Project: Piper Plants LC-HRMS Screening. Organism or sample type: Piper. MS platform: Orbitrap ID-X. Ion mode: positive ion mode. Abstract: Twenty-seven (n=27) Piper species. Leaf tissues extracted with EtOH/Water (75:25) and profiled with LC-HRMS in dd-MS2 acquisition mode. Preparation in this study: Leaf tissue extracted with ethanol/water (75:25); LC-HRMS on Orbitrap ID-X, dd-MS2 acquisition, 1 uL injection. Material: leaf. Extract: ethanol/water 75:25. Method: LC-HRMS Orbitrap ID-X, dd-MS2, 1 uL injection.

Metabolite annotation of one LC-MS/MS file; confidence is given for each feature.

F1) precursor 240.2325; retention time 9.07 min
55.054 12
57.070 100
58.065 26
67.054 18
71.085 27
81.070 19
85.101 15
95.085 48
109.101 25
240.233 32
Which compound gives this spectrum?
Ion formula C15H30NO+; adduct and structure open. Confidence 1.00.
Peak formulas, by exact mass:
55.054 C4H7+
57.070 C4H9+
58.065 C3H8N+
67.054 C5H7+
71.085 C5H11+
81.070 C6H9+
85.101 C6H13+
95.085 C7H11+
109.101 C8H13+
240.233 C15H30NO+ (precursor)

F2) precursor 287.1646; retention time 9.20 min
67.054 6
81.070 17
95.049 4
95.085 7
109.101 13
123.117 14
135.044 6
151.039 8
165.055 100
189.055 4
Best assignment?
Ion formula C18H23O3+; adduct and structure open. Confidence 0.93.
Peak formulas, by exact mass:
67.054 C5H7+
81.070 C6H9+
95.049 C6H7O+
95.085 C7H11+
109.101 C8H13+
123.117 C9H15+
135.044 C8H7O2+
151.039 C8H7O3+
165.055 C9H9O3+
189.055 C11H9O3+

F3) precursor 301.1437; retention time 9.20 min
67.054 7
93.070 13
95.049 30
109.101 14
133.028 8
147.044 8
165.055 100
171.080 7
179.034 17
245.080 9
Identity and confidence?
Ion formula C18H21O4+; adduct and structure open. Confidence 0.98.
Peak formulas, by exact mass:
67.054 C5H7+
93.070 C7H9+
95.049 C6H7O+
109.101 C8H13+
133.028 C8H5O2+
147.044 C9H7O2+
165.055 C9H9O3+
171.080 C12H11O+
179.034 C9H7O4+
245.080 C14H13O4+

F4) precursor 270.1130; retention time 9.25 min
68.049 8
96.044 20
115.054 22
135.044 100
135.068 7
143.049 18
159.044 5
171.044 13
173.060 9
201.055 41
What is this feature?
Level 3: related to the [M+H]+ ion of Piperine, O=C(C=CC=Cc1ccc2c(c1)OCO2)N1CCCCC1, with -CH4 (-16.0313 Da). That gives C16H15NO3 ([M+H]+).
Peak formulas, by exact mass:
68.049 C4H6N+
96.044 C5H6NO+
115.054 C9H7+
135.044 C8H7O2+
143.049 C10H7O+
159.044 C10H7O2+
171.044 C11H7O2+
173.060 C11H9O2+
201.055 C12H9O3+

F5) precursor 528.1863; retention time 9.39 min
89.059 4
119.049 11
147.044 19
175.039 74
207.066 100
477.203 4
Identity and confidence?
Ion formula C27H30NO10+; adduct and structure open. Confidence 0.94.
Peak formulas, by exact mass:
89.059 C4H9O2+
119.049 C8H7O+
147.044 C9H7O2+
175.039 C10H7O3+
207.066 C11H11O4+

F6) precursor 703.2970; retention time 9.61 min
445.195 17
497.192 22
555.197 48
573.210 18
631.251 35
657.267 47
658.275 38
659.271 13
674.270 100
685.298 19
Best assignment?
Unassigned.

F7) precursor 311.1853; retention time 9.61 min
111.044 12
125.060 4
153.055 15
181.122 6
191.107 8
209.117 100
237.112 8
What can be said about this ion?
Ion formula C17H27O5+; adduct and structure open. Confidence 0.97.
Peak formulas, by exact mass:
111.044 C6H7O2+
125.060 C7H9O2+
153.055 C8H9O3+
181.122 C11H17O2+
191.107 C12H15O2+
209.117 C12H17O3+
237.112 C13H17O4+

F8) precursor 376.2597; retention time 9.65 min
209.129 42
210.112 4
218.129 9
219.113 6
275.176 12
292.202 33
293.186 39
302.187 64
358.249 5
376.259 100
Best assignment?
Ion formula C21H34N3O3+; adduct and structure open. Likely class: Benzene and substituted derivatives. Confidence 0.94.
Peak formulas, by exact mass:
209.129 C11H17N2O2+
210.112 C11H16NO3+
218.129 C12H16N3O+
219.113 C12H15N2O2+
275.176 C16H23N2O2+
292.202 C16H26N3O2+
293.186 C16H25N2O3+
302.187 C17H24N3O2+
358.249 C21H32N3O2+
376.259 C21H34N3O3+ (precursor)

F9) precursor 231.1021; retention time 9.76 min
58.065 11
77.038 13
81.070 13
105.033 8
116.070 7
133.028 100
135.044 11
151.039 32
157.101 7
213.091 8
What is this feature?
Tentative composition C14H15O3+. Confidence 0.82.
Peak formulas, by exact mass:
77.038 C6H5+
81.070 C6H9+
105.033 C7H5O+
133.028 C8H5O2+
135.044 C8H7O2+
151.039 C8H7O3+
157.101 C12H13+
213.091 C14H13O2+

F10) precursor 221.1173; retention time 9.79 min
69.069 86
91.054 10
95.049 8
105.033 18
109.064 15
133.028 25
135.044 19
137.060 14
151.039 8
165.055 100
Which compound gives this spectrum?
C13H17O3+; most likely C13H16O3 as [M+H]+. No structure assigned. Likely class: Benzene and substituted derivatives. Confidence 0.99.
Peak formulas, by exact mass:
69.069 C5H9+
91.054 C7H7+
95.049 C6H7O+
105.033 C7H5O+
109.064 C7H9O+
133.028 C8H5O2+
135.044 C8H7O2+
137.060 C8H9O2+
151.039 C8H7O3+
165.055 C9H9O3+
Chance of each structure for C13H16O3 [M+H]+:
COC(=O)c1ccc(O)c(CC=C(C)C)c1: 48%
other: 52%

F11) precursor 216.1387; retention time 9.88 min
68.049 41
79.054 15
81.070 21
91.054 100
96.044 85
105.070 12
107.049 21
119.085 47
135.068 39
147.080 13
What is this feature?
C14H18NO+; most likely C14H17NO as [M+H]+. No structure assigned. Confidence 0.95.
Peak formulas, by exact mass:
68.049 C4H6N+
79.054 C6H7+
81.070 C6H9+
91.054 C7H7+
96.044 C5H6NO+
105.070 C8H9+
107.049 C7H7O+
119.085 C9H11+
135.068 C8H9NO+•
147.080 C10H11O+
Chance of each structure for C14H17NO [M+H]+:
CC=CC=CC=CC=CC(=O)N1C=CCC1 (in silico): 14%
other: 86%

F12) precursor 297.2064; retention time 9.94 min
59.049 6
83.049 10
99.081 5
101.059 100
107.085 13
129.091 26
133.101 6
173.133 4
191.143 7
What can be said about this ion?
Precursor ion composition C17H29O4+; no structure assigned.
Peak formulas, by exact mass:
59.049 C3H7O+
83.049 C5H7O+
99.081 C6H11O+
101.059 C5H9O2+
107.085 C8H11+
129.091 C7H13O2+
133.101 C10H13+
191.143 C13H19O+
